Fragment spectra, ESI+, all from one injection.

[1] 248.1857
57.0705 100 C4H9+
174.1488 61 C9H20NO2+ (loss of C3H6O2)
156.1383 44 C9H18NO+ (loss of C3H8O3)
230.1750 23 C12H24NO3+ (loss of H2O)
118.0864 19 C5H12NO2+
100.0761 13 C5H10NO+
62.0243 4 CH4NO2+
57.0341 2
Best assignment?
Ion C12H26NO4+, likely [M+H]+ of C12H25NO4; structure open. (p = 0.99). Observed at 398 s.

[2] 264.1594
108.0811 100 C7H10N+
246.1489 71 C15H20NO2+ (loss of H2O)
139.0754 63
134.0602 61 C8H8NO+
111.0808 41 C7H11O+
218.1540 41 C14H20NO+ (loss of CH2O2)
83.0861 15
93.0703 5
106.0654 5 C7H8N+
264.1605 4 C15H22NO3+ precursor
121.0653 4
69.0705 4
219.0673 3
157.0867 3 C8H13O3+
55.0550 3
95.0860 3
112.0759 2
176.1078 2
What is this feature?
Level 3: related to the [M+H]+ ion of 3-[N-(4-methylphenyl)carbamoyl]propanoic acid, Cc1ccc(NC(=O)CCC(=O)O)cc1, with +C4H8 (+56.0626 Da). Formula C15H21NO3, [M+H]+. The scaffold is a hypothesis. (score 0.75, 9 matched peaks). Observed at 398 s.

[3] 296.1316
84.0813 100 C5H10N+
86.0969 84 C5H12N+
81.0704 58 C6H9+
95.0859 54 C7H11+
109.1015 38 C8H13+
296.1306 37 C15H22NO3S+ precursor
67.0549 36 C5H7+
193.0320 31 C10H9O2S+
150.0376 29 C8H8NS+
121.1012 28 C9H13+
93.0704 23 C7H9+
69.0705 22 C5H9+
252.1414 19
112.0758 18 C6H10NO+
123.1168 16 C9H15+
83.0860 15 C6H11+
135.1174 14 C10H15+
57.0705 13 C4H9+
Best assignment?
Best ion formula, uncertain: C15H22NO3S+. (p = 0.84). Observed at 414 s.

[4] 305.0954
107.0733 100 C7H9N+•
260.0375 80 C13H10NO3S+ (loss of C2H7N)
195.0677 46 C13H9NO+•
196.0759 42 C13H10NO+
106.0654 36 C7H8N+
112.0759 32 C6H10NO+
198.0220 30 C8H8NO3S+
118.0865 21 C5H12NO2+
69.0705 18 C5H9+
95.0860 10 C7H11+
173.1323 10 C13H17+
164.0940 10 C9H12N2O+•
287.2764 9
213.1641 9
163.0863 9 C9H11N2O+
128.0531 8 C6H10NS+
122.0603 8 C7H8NO+
170.0270 8 C7H8NO2S+
What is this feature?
Ion C15H17N2O3S+, likely [M+H]+ of C15H16N2O3S; structure open. Class: Benzene and substituted derivatives. (p = 0.96). Observed at 400 s.

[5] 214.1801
141.1273 100 C9H17O+ (loss of C3H7NO)
169.1222 42 C10H17O2+ (loss of C2H7N)
146.0633 11
214.1800 10 C12H24NO2+ precursor
186.0913 10
99.0808 8 C6H11O+
71.0497 7 C4H7O+
71.0861 6 C5H11+
69.0705 4 C5H9+
112.0759 4
81.0704 3
Best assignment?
Composition C12H24NO2+; not identified further. (p = 0.99). Observed at 402 s.

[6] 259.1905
259.1902 100 C14H27O4+ precursor
57.0706 76 C4H9+
71.0861 63 C5H11+
141.1274 29 C9H17O+
83.0497 24 C5H7O+
71.0498 16 C4H7O+
72.0450 12
101.0601 11 C5H9O2+
88.0221 4
55.0549 4 C4H7+
159.1382 3
154.1228 3
113.1327 2
211.1702 2
Identity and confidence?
Composition C14H27O4+; not identified further. (p = 1.00). Observed at 413 s.

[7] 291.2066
184.1332 100 C10H18NO2+
139.0754 52 C8H11O2+
156.1384 31 C9H18NO+
111.0807 20 C7H11O+
72.0450 19 C3H6NO+
108.0811 17 C7H10N+
291.2074 10 C17H27N2O2+ precursor
134.0602 5 C8H8NO+
246.1490 5 C15H20NO2+ (loss of C2H7N)
83.0860 4 C6H11+
224.0406 4
218.1543 3
109.0655 2
273.0153 2
121.0647 2
Identity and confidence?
Ion C17H27N2O2+, likely [M+H]+ of C17H26N2O2; structure open. Class: Benzene and substituted derivatives. (p = 0.96). Observed at 401 s.

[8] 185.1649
112.0759 100 C6H10NO+ (loss of C4H11N)
100.0761 50 C5H10NO+ (loss of C5H11N)
69.0705 20 C5H9+
72.0450 14 C3H6NO+
185.1648 7 C10H21N2O+ precursor
What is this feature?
Composition C10H21N2O+; not identified further. (p = 0.99). Observed at 413 s.

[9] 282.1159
112.0759 100 C6H10NO+
69.0705 29 C5H9+
153.0368 18 C8H9OS+
120.0809 7 C8H10N+
84.0812 2
Best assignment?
Ion C14H20NO3S+, likely [M+H]+ of C14H19NO3S; structure open. (p = 0.95). Observed at 411 s.

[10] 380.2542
74.0970 100 C4H12N+
112.0759 36 C6H10NO+
307.1653 36 C16H23N2O4+ (loss of C4H11N)
146.0814 25 C6H12NO3+
72.0449 18 C3H6NO+
167.9932 15
57.0705 13 C4H9+
69.0704 8 C5H9+
134.0591 7
85.1015 6 C6H13+
89.0598 6
253.0116 6
261.3118 5
Which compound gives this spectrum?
C20H33N3O4, seen as [M+H]+; assigned to Celiprolol, CCN(CC)C(=O)Nc1ccc(OCC(O)CNC(C)(C)C)c(C(C)=O)c1. (p = 0.92). Observed at 402 s.
Possible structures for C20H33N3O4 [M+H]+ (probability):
0.92 Celiprolol, CCN(CC)C(=O)Nc1ccc(OCC(O)CNC(C)(C)C)c(C(C)=O)c1
0.08 none of these

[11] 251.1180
134.0600 100 C8H8NO+
251.1178 31 C16H15N2O+ precursor
144.0444 28 C9H6NO+
What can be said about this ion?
Ion C16H15N2O+, likely [M+H]+ of C16H14N2O; structure open. (p = 0.99). Observed at 413 s.
Possible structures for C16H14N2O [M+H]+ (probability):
0.26 1H-indol-3-yl-[4-(methylamino)phenyl]methanone, CNc1ccc(C(=O)c2c[nH]c3ccccc23)cc1
0.74 none of these

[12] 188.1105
188.1103 100 C9H18NOS+ precursor
146.0634 14 C6H12NOS+ (loss of C3H6)
89.0424 14 C4H9S+ (loss of C5H9NO)
55.0549 12 C4H7+
132.0479 8 C5H10NOS+ (loss of C4H8)
72.0450 8 C3H6NO+
104.0168 7 C3H6NOS+ (loss of C6H12)
114.0916 4 C6H12NO+ (loss of C3H6S)
57.0705 4 C4H9+
90.0013 3 C2H4NOS+ (loss of C7H14)
86.0969 2 C5H12N+
102.0915 1 C5H12NO+ (loss of C4H6S)
167.0557 1
87.0270 1 C4H7S+
128.1434 1
160.1143 1
What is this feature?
Composition C9H18NOS+; not identified further. (p = 0.96). Observed at 406 s.

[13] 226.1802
180.1746 100 C12H22N+ (loss of CH2O2)
226.1800 91 C13H24NO2+ precursor
83.0860 66 C6H11+
81.0704 58 C6H9+
163.1480 52 C12H19+ (loss of CH5NO2)
95.0859 48 C7H11+
97.1015 40 C7H13+
107.0858 37 C8H11+
69.0705 32 C5H9+
121.1013 32 C9H13+
93.0703 23 C7H9+
55.0549 23 C4H7+
67.0548 22 C5H7+
57.0705 19 C4H9+
181.1585 17 C12H21O+ (loss of CH3NO)
124.1122 16 C8H14N+
97.0652 16 C6H9O+
198.1852 16 C12H24NO+ (loss of CO)
Annotation?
Composition C13H24NO2+; not identified further. (p = 1.00). Observed at 405 s.

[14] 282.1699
238.1801 100 C14H24NO2+ (loss of CO2)
72.0450 56 C3H6NO+
264.1594 56 C15H22NO3+ (loss of H2O)
163.1118 36 C11H15O+
236.1646 26 C14H22NO2+ (loss of CH2O2)
81.0340 23 C5H5O+
193.1225 20 C12H17O2+ (loss of C3H7NO2)
124.0218 16
145.1012 13 C11H13+
191.1068 10 C12H15O2+ (loss of C3H9NO2)
109.0287 10 C6H5O2+
135.1168 10 C10H15+
152.0707 9 C8H10NO2+
95.0496 8 C6H7O+
175.1119 7 C12H15O+
81.0704 7 C6H9+
93.0704 6 C7H9+
119.0859 6 C9H11+
Which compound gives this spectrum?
Composition C15H24NO4+; not identified further. (p = 1.00). Observed at 404 s.

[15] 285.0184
118.0324 100 C4H8NOS+
167.9937 27 C7H6NS2+
86.0606 20 C4H8NO+
72.0451 7 C3H6NO+
76.0222 4
267.1238 3
199.9660 2
Best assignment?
C11H12N2OS3, seen as [M+H]+; assigned to 2-(Morpholinodithio)benzothiazole, c1ccc2sc(SSN3CCOCC3)nc2c1. (p = 0.92). Observed at 414 s.
Possible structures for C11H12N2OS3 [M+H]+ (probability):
0.92 2-(Morpholinodithio)benzothiazole, c1ccc2sc(SSN3CCOCC3)nc2c1
0.08 none of these

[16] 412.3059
86.0970 100 C5H12N+
109.0651 18 C7H9O+
376.2849 10 C23H38NO3+ (loss of 2 H2O)
74.0970 9 C4H12N+
84.0813 8 C5H10N+
112.0761 6 C6H10NO+
358.2737 5
250.2162 5
123.0805 4 C8H11O+
224.2004 3
394.2960 3
304.2269 3
280.2270 3
99.0807 3
69.0706 2
Best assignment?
Ion C23H42NO5+, likely [M+H]+ of C23H41NO5; structure open. (p = 0.77). Observed at 413 s.

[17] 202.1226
146.0600 100 C9H8NO+ (loss of C4H8)
160.0757 84 C10H10NO+ (loss of C3H6)
202.1226 83 C13H16NO+ precursor
147.0678 58 C9H9NO+•
174.1277 30 C12H16N+ (loss of CO)
148.0757 8 C9H10NO+ (loss of C4H6)
132.0808 5 C9H10N+ (loss of C4H6O)
130.0866 5
174.0913 5 C11H12NO+ (loss of C2H4)
72.0450 4 C3H6NO+
112.0760 4
118.0653 3
55.0549 2
What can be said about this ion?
Composition C13H16NO+; not identified further. (p = 0.96). Observed at 402 s.

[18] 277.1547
134.0601 100 C8H8NO+
192.0655 22 C10H10NO3+ (loss of C5H11N)
170.0812 22 C8H12NO3+
106.0655 15 C7H8N+
84.0813 7 C5H10N+
164.0165 7
98.0969 6 C6H12N+
86.0969 5 C5H12N+
126.0916 3
192.0117 3
Which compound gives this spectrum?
Ion C15H21N2O3+, likely [M+H]+ of C15H20N2O3; structure open. (p = 0.99). Observed at 415 s.
Possible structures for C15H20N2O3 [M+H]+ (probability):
0.14 CN(C(=O)OCC(=O)N1CCCCC1)c1ccccc1 (in silico)
0.86 none of these

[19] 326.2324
86.0969 100 C5H12N+
326.2327 26 C18H32NO4+ precursor
138.0372 13
308.2220 12
120.0810 8 C8H10N+
94.0657 5 C6H8N+
166.0321 4
205.1224 4
290.2117 3
What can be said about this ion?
Ion C18H32NO4+, likely [M+H]+ of C18H31NO4; structure open. (p = 0.86). Observed at 401 s.

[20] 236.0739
88.0220 100 C3H6NS+
147.0440 52 C9H7O2+ (loss of C3H7NS)
191.0161 44 C10H7O2S+ (loss of C2H7N)
236.0739 38 C12H14NO2S+ precursor
193.0556 17 C10H11NOS+•
179.0400 13 C9H9NOS+•
194.0633 12 C10H12NOS+ (loss of C2H2O)
178.0320 8 C9H8NOS+ (loss of C3H6O)
163.0214 4 C9H7OS+ (loss of C3H7NO)
149.0061 3
192.1016 2
What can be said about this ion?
Composition C12H14NO2S+; not identified further. (p = 0.98). Observed at 400 s.

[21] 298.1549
72.0450 100 C3H6NO+
134.0601 45 C8H8NO+
147.0917 42 C9H11N2+
209.1073 27 C14H13N2+ (loss of C3H7NO2)
106.0654 12 C7H8N+
Identity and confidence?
Ion C17H20N3O2+, likely [M+H]+ of C17H19N3O2; structure open. (p = 0.76). Observed at 403 s.
Possible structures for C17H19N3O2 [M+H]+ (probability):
0.17 CN(C)C(=O)N(C(=O)N(C)c1ccccc1)c1ccccc1 (in silico)
0.83 none of these

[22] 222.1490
222.1487 100 C13H20NO2+ precursor
177.0909 84 C11H13O2+ (loss of C2H7N)
72.0450 42 C3H6NO+
152.0164 11
166.0862 9 C9H12NO2+ (loss of C4H8)
121.0286 5 C7H5O2+
57.0705 3 C4H9+
137.0058 3
71.0497 2
138.0371 2
134.0600 2
Identity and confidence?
Composition C13H20NO2+; not identified further. Class: Benzene and substituted derivatives. (p = 1.00). Observed at 411 s.

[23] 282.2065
120.0809 100 C8H10N+
112.0759 37 C6H10NO+
69.0705 12 C5H9+
118.0654 6 C8H8N+
153.0369 6
282.2043 6 C16H28NO3+ precursor
164.1070 2
Identity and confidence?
Ion C16H28NO3+, likely [M+H]+ of C16H27NO3; structure open. (p = 0.86). Observed at 408 s.
Possible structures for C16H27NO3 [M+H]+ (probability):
0.22 N-[2-[2-(2-butoxyethoxy)ethoxy]ethyl]aniline, CCCCOCCOCCOCCNc1ccccc1
0.04 1-(2-butoxyethoxy)-3-(4-methylanilino)propan-2-ol, CCCCOCCOCC(O)CNc1ccc(C)cc1
0.04 1-(2-butoxyethoxy)-3-(2-methylanilino)propan-2-ol, CCCCOCCOCC(O)CNc1ccccc1C
0.70 none of these

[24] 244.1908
170.1175 100 C9H16NO2+ (loss of C4H10O)
226.1801 77 C13H24NO2+ (loss of H2O)
180.1746 36 C12H22N+ (loss of CH2O2 + H2O)
163.1480 19 C12H19+ (loss of CH7NO3)
83.0860 18 C6H11+
81.0704 16 C6H9+
84.0812 16 C5H10N+
97.1016 11 C7H13+
95.0859 11 C7H11+
216.1020 10
107.0859 9 C8H11+
244.1902 9 C13H26NO3+ precursor
198.1855 9 C12H24NO+ (loss of CH2O2)
181.1587 8 C12H21O+ (loss of CH5NO2)
98.0969 8 C6H12N+
121.1014 8 C9H13+
57.0706 8 C4H9+
69.0705 7 C5H9+
Which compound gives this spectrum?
Ion C13H26NO3+, likely [M+H]+ of C13H25NO3; structure open. (p = 0.94). Observed at 406 s.
Possible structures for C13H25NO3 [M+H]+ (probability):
0.21 13-amino-13-oxotridecanoic acid, NC(=O)CCCCCCCCCCCC(=O)O (in silico)
0.79 none of these

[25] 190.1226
190.1226 100 C12H16NO+ precursor
145.0648 90 C10H9O+ (loss of C2H7N)
72.0450 58 C3H6NO+
167.0554 5
105.0339 4 C7H5O+ (loss of C5H11N)
135.0807 3
115.0542 2
166.9807 2
169.0345 2
What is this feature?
Ion C12H16NO+, likely [M+H]+ of C12H15NO; structure open. (p = 0.91). Observed at 403 s.

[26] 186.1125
112.0760 100 C6H10NO+ (loss of C3H6O2)
186.1124 96 C9H16NO3+ precursor
130.0864 19 C6H12NO2+ (loss of C3H4O)
69.0705 15 C5H9+
113.0795 11
100.0762 5 C5H10NO+ (loss of C4H6O2)
101.0794 5
72.0450 3
57.0341 2
What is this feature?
Composition C9H16NO3+; not identified further. (p = 1.00). Observed at 412 s.

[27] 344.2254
344.2264 100 C18H34NO3S+ precursor
138.0372 33 C7H8NS+
74.0970 14 C4H12N+
166.0320 9 C8H8NOS+
94.0656 9 C6H8N+
84.0813 6 C5H10N+
86.0969 3 C5H12N+
72.0451 2 C3H6NO+
57.0707 2 C4H9+
150.0375 2 C8H8NS+
298.1259 2
218.1512 2
106.0653 2 C7H8N+
121.1010 2 C9H13+
308.2599 1
326.1229 1
86.0535 1
262.2541 1
Annotation?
Best ion formula, uncertain: C18H34NO3S+. (p = 0.66). Observed at 406 s.

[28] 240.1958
86.0969 100 C5H12N+
240.1955 31 C14H26NO2+ precursor
109.1014 11 C8H13+
Identity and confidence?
Composition C14H26NO2+; not identified further. (p = 0.98). Observed at 397 s.
Possible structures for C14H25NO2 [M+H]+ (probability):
0.09 2-(1-piperidin-1-ylcycloheptyl)acetic acid, O=C(O)CC1(N2CCCCC2)CCCCCC1
0.04 CC(=O)CCCCCCC(=O)N1CCCCC1 (in silico)
0.87 none of these

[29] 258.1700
86.0970 100 C5H12N+
99.0808 27 C6H11O+
212.1646 22 C12H22NO2+ (loss of CH2O2)
71.0861 17 C5H11+
258.1707 15 C13H24NO4+ precursor
112.0762 4 C6H10NO+
81.0706 3
145.0648 2
Best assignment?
Ion C13H24NO4+, likely [M+H]+ of C13H23NO4; structure open. (p = 0.97). Observed at 400 s.
Possible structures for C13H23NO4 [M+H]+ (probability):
0.08 CCCCCC(=O)C(=O)NC(CC(C)C)C(=O)O (in silico)
0.03 CCCCCC(=O)C(=O)NC(C(=O)O)C(C)CC (in silico)
0.89 none of these

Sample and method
MS platform: Q Exactive HF
Study design: Exo-metabolomics of culture supernatant from iron oxidizing bacteria, compared with medium blanks. Supernatants were solid phase extracted and analysed by untargeted LC-MS/MS.
Preparation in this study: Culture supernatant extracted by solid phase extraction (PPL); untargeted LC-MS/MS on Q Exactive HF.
Material: culture supernatant
Extract: solid phase extraction (PPL)
Title: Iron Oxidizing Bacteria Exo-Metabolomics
Tags: Non-targeted Metabolomics, Iron Oxidizing Bacteria, Exo-Metabolome
Accession: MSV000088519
